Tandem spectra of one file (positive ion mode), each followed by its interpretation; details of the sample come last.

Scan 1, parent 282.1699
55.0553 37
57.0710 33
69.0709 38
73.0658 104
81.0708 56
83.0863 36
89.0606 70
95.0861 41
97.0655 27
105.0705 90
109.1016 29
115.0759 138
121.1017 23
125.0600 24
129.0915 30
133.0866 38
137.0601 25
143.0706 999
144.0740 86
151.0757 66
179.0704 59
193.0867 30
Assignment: C15H24NO4+; most likely C15H20O4 as [M+NH4]+. No structure assigned. Estimated probability 0.95. RT = 12.2 min.
Peak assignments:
179.0704 = C10H11O3+
151.0757 = C9H11O2+
115.0759 = C6H11O2+
105.0705 = C8H9+
95.0861 = C7H11+
81.0708 = C6H9+
73.0658 = C4H9O+

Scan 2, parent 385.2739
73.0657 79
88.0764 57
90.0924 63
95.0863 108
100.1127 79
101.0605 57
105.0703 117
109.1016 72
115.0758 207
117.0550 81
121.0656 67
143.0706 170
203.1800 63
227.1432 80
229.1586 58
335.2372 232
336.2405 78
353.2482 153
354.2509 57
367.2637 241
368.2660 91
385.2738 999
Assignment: Ion formula C25H37O3+; adduct and structure open. Likely class: Steroids and steroid derivatives. Estimated probability 1.00. RT = 12.2 min.
Peak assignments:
385.2738 = precursor
367.2637 = C25H35O2+ (H2O lost)
353.2482 = C24H33O2+ (CH4O lost)
335.2372 = C24H31O+ (CH6O2 lost)
229.1586 = C16H21O+
227.1432 = C16H19O+
203.1800 = C15H23+
121.0656 = C8H9O+
117.0550 = C5H9O3+
115.0758 = C6H11O2+
109.1016 = C8H13+
105.0703 = C8H9+
101.0605 = C5H9O2+
95.0863 = C7H11+
73.0657 = C4H9O+

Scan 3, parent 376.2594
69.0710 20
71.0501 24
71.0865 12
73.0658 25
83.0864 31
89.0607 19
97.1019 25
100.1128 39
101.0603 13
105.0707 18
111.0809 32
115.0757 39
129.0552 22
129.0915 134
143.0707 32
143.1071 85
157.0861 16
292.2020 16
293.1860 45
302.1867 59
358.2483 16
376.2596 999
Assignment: Ion formula probably C21H34N3O3+. Estimated probability 0.59. RT = 12.7 min.
Peak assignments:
376.2596 = precursor
358.2483 = C21H32N3O2+ (H2O lost)
302.1867 = C17H24N3O2+ (C4H10O lost)
293.1860 = C16H25N2O3+ (C5H9N lost)
292.2020 = C16H26N3O2+ (C5H8O lost)
157.0861 = C8H13O3+
143.1071 = C8H15O2+
129.0915 = C7H13O2+
129.0552 = C6H9O3+
115.0757 = C6H11O2+
111.0809 = C7H11O+
105.0707 = C8H9+
101.0603 = C5H9O2+
100.1128 = C6H14N+
97.1019 = C7H13+
83.0864 = C6H11+
73.0658 = C4H9O+
71.0865 = C5H11+
71.0501 = C4H7O+
69.0710 = C5H9+

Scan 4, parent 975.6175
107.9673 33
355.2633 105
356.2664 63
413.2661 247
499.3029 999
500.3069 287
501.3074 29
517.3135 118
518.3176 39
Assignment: Ion formula C56H88NaO12+; adduct and structure open. Likely class: Steroids and steroid derivatives. Estimated probability 0.94. RT = 12.0 min.
Peak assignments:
413.2661 = C24H38NaO4+

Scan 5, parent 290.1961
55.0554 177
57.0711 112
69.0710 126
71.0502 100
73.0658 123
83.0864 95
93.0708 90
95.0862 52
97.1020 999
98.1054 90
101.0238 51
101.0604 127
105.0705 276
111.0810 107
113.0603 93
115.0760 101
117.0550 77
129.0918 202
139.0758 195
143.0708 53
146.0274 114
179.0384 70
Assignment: C14H28NO5+; most likely C14H24O5 as [M+NH4]+. No structure assigned. Estimated probability 0.97. RT = 12.4 min.
Peak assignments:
139.0758 = C8H11O2+
129.0918 = C7H13O2+
117.0550 = C5H9O3+
115.0760 = C6H11O2+
113.0603 = C6H9O2+
111.0810 = C7H11O+
105.0705 = C8H9+
101.0604 = C5H9O2+
101.0238 = C4H5O3+
97.1020 = C7H13+
95.0862 = C7H11+
93.0708 = C7H9+
83.0864 = C6H11+
73.0658 = C4H9O+
71.0502 = C4H7O+
69.0710 = C5H9+
57.0711 = C4H9+
55.0554 = C4H7+

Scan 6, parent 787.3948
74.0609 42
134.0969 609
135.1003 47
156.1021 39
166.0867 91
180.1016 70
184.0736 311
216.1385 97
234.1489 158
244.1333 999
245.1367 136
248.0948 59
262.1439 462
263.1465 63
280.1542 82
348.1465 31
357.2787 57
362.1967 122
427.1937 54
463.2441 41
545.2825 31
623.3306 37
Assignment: Not annotated. RT = 12.0 min

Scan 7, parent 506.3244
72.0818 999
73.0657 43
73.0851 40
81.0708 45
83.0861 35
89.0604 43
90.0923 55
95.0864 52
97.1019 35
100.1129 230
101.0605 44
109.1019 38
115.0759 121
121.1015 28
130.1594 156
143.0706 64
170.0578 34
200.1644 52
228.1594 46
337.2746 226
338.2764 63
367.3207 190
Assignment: C25H49NO7P+; most likely C25H48NO7P as [M+H]+. No structure assigned. Likely class: Glycerophospholipids. Estimated probability 0.91. RT = 12.1 min.
Peak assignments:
367.3207 = C23H43O3+
337.2746 = C21H37O3+
228.1594 = C12H22NO3+
200.1644 = C11H22NO2+
130.1594 = C8H20N+
115.0759 = C6H11O2+
101.0605 = C5H9O2+
100.1129 = C6H14N+
95.0864 = C7H11+
90.0923 = C4H12NO+
81.0708 = C6H9+
73.0657 = C4H9O+
72.0818 = C4H10N+
Possible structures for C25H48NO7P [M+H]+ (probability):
CCCCCC=CCC=CCCCCCCCC(=O)OC(CO)COP(=O)(O)OCCN(C)C, p=14%
CCCCCC=CCC=CCCCCCCCC(=O)OCC(O)COP(=O)(O)OCCN(C)C (in silico), p=10%
other, p=76%

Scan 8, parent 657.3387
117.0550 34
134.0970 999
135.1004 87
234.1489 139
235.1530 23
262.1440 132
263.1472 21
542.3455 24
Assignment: Not annotated. RT = 12.4 min

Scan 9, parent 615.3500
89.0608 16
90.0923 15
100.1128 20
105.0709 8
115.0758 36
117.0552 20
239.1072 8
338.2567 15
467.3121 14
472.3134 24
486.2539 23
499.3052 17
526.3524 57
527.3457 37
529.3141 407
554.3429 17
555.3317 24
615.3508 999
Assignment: No confident match or formula. RT = 12.7 min

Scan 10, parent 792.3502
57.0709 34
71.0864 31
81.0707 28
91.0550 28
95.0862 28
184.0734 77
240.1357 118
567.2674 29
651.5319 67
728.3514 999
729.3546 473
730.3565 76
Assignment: Unassigned. RT = 12.1 min

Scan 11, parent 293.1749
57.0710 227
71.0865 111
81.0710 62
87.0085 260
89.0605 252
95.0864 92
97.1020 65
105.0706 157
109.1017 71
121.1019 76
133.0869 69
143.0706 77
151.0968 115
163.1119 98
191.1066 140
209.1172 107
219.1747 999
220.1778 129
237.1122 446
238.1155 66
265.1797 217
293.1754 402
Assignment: C17H25O4+; most likely C17H24O4 as [M+H]+. No structure assigned. Estimated probability 0.98. RT = 12.7 min.
Peak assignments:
293.1754 = precursor
265.1797 = C16H25O3+ (CO lost)
237.1122 = C13H17O4+ (C4H8 lost)
219.1747 = C15H23O+ (C2H2O3 lost)
209.1172 = C12H17O3+ (C5H8O lost)
191.1066 = C12H15O2+
163.1119 = C11H15O+
151.0968 = C6H15O4+
121.1019 = C9H13+
109.1017 = C8H13+
105.0706 = C8H9+
97.1020 = C7H13+
95.0864 = C7H11+
87.0085 = C3H3O3+
81.0710 = C6H9+
71.0865 = C5H11+
57.0710 = C4H9+

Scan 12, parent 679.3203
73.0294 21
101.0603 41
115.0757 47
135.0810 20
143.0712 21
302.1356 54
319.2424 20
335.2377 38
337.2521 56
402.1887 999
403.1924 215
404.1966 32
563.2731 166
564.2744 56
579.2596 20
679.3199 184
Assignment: No confident match or formula. RT = 12.2 min

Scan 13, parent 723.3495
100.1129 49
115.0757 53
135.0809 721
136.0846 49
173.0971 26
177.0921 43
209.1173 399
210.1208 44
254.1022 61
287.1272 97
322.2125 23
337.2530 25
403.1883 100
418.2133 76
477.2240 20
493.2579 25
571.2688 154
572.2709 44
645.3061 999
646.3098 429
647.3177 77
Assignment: No confident match or formula. RT = 12.7 min

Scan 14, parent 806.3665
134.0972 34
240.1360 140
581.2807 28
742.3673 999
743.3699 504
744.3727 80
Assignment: Not annotated. RT = 12.2 min

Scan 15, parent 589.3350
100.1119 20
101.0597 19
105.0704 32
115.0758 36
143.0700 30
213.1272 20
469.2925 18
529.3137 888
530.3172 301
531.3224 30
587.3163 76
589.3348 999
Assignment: C31H50NaO9+; most likely C31H50O9 as [M+Na]+. No structure assigned. Likely class: Steroids and steroid derivatives. Estimated probability 0.94. RT = 12.2 min.
Peak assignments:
589.3348 = precursor
529.3137 = C29H46NaO7+ (C2H4O2 lost)
115.0758 = C6H11O2+

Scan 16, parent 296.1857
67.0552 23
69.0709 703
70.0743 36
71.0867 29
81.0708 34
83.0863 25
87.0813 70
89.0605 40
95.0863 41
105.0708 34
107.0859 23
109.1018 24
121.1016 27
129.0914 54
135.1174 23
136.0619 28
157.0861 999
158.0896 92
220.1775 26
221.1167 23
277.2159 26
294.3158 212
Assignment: C16H26NO4+; most likely C16H22O4 as [M+NH4]+. No structure assigned. Estimated probability 0.95. RT = 12.7 min.
Peak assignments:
157.0861 = C8H13O3+
129.0914 = C7H13O2+
95.0863 = C7H11+
87.0813 = C5H11O+
69.0709 = C5H9+

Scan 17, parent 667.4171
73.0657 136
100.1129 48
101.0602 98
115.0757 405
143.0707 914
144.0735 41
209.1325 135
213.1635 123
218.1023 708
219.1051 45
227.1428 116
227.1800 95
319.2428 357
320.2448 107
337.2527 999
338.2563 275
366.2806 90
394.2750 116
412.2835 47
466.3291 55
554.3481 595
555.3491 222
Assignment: C35H59N2O10+; most likely C35H55NO10 as [M+NH4]+. No structure assigned. Likely class: Steroids and steroid derivatives. Estimated probability 0.94. RT = 12.4 min.
Peak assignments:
554.3481 = C33H48NO6+
394.2750 = C23H38O5+•
366.2806 = C25H36NO+
337.2527 = C24H33O+
319.2428 = C24H31+
227.1800 = C17H23+
227.1428 = C16H19O+
218.1023 = C9H16NO5+
213.1635 = C16H21+
209.1325 = C16H17+
115.0757 = C6H11O2+
101.0602 = C5H9O2+
100.1129 = C6H14N+
73.0657 = C4H9O+

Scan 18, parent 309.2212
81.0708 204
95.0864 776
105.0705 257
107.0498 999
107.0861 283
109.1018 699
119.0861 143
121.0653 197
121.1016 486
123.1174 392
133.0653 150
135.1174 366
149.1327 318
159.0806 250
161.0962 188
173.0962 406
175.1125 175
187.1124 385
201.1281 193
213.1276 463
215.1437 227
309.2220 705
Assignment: Ion formula C22H29O+; adduct and structure open. Estimated probability 0.93. RT = 12.4 min.
Peak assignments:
309.2220 = precursor
215.1437 = C15H19O+ (C7H10 lost)
213.1276 = C15H17O+ (C7H12 lost)
201.1281 = C14H17O+
187.1124 = C13H15O+
175.1125 = C12H15O+
173.0962 = C12H13O+
161.0962 = C11H13O+
159.0806 = C11H11O+
149.1327 = C11H17+
135.1174 = C10H15+
133.0653 = C9H9O+
123.1174 = C9H15+
121.1016 = C9H13+
121.0653 = C8H9O+
119.0861 = C9H11+
109.1018 = C8H13+
107.0861 = C8H11+
107.0498 = C7H7O+
105.0705 = C8H9+
95.0864 = C7H11+
81.0708 = C6H9+

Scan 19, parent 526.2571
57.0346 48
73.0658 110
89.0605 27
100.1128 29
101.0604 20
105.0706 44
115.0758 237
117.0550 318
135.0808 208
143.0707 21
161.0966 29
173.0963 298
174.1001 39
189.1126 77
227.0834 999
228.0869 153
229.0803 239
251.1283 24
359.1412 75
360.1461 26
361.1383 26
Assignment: C27H41ClNO7+; most likely C27H37ClO7 as [M+NH4]+. No structure assigned. Likely class: Benzene and substituted derivatives. Estimated probability 0.96. RT = 12.2 min.
Peak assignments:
227.0834 = C12H16ClO2+
189.1126 = C9H17O4+
173.0963 = C12H13O+
135.0808 = C9H11O+
117.0550 = C5H9O3+
115.0758 = C6H11O2+
105.0706 = C8H9+
73.0658 = C4H9O+
57.0346 = C3H5O+

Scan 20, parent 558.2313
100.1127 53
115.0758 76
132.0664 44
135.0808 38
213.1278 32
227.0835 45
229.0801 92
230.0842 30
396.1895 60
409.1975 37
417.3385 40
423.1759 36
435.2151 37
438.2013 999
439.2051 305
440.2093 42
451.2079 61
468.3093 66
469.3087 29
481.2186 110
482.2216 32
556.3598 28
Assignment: Unknown. RT = 12.3 min

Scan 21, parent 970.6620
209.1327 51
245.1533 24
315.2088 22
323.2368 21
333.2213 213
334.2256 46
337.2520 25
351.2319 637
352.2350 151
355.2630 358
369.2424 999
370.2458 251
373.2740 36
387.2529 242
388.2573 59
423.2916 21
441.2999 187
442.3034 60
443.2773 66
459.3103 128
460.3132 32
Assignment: Ion formula C56H92NO12+; adduct and structure open. Another ion of the same compound would help confirm this. Estimated probability 0.91. RT = 12.0 min.
Peak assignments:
459.3103 = C28H43O5+
443.2773 = C34H35+
441.2999 = C28H41O4+
387.2529 = C24H35O4+
369.2424 = C24H33O3+
355.2630 = C24H35O2+
351.2319 = C24H31O2+
333.2213 = C24H29O+
209.1327 = C16H17+

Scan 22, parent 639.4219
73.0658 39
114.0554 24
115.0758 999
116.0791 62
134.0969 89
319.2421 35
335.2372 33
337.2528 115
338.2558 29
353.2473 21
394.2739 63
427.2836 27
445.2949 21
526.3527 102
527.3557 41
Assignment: Not annotated. RT = 12.5 min

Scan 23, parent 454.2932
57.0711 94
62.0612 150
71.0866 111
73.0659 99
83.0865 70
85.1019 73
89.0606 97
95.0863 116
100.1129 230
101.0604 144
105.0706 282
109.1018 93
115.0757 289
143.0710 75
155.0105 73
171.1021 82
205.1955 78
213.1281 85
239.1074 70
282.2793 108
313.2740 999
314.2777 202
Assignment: Fragments are those of a lysophosphatidylethanolamine. Mass fits LPE 16:0, C21H44NO7P, as [M+H]+. RT = 12.4 min.
Peak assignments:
313.2740 = C19H37O3+
282.2793 = C18H36NO+
213.1281 = C15H17O+
205.1955 = C15H25+
171.1021 = C9H15O3+
155.0105 = C3H8O5P+
115.0757 = C6H11O2+
109.1018 = C8H13+
105.0706 = C8H9+
101.0604 = C5H9O2+
100.1129 = C6H14N+
95.0863 = C7H11+
89.0606 = C4H9O2+
85.1019 = C6H13+
83.0865 = C6H11+
73.0659 = C4H9O+
71.0866 = C5H11+
62.0612 = C2H8NO+
57.0711 = C4H9+

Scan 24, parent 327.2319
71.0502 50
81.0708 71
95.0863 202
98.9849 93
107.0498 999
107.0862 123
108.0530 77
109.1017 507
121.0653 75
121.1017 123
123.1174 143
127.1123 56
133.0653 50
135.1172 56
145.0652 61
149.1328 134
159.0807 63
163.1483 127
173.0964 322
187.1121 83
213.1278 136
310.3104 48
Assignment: C22H31O2+; most likely C22H30O2 as [M+H]+. No structure assigned. Estimated probability 0.91. RT = 12.4 min.
Peak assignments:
213.1278 = C15H17O+
187.1121 = C13H15O+
173.0964 = C12H13O+
163.1483 = C12H19+
159.0807 = C11H11O+
149.1328 = C11H17+
145.0652 = C10H9O+
135.1172 = C10H15+
133.0653 = C9H9O+
127.1123 = C8H15O+
123.1174 = C9H15+
121.1017 = C9H13+
121.0653 = C8H9O+
109.1017 = C8H13+
107.0862 = C8H11+
107.0498 = C7H7O+
95.0863 = C7H11+
81.0708 = C6H9+
71.0502 = C4H7O+

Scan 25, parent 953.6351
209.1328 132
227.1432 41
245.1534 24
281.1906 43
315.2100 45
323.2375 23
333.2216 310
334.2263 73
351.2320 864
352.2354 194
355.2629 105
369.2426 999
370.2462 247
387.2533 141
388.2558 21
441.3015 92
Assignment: Ion formula C56H89O12+; adduct and structure open. Another ion of the same compound would help confirm this. Estimated probability 0.91. RT = 12.0 min.
Peak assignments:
441.3015 = C28H41O4+
387.2533 = C24H35O4+
369.2426 = C24H33O3+
355.2629 = C24H35O2+
351.2320 = C24H31O2+
333.2216 = C24H29O+
315.2100 = C24H27+
281.1906 = C20H25O+
227.1432 = C16H19O+
209.1328 = C16H17+

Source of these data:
Sample origin: Fusarium fujikuroi
Mass spectrometer: Q Exactive
Treatment: conditioned medium of R. solanacearum ΔrmyA mutant (no ralsolamycin)
Medium: high-nitrogen ICI medium (60 mM NH4NO3)
Material: culture extract
Study: Fusarium
Repository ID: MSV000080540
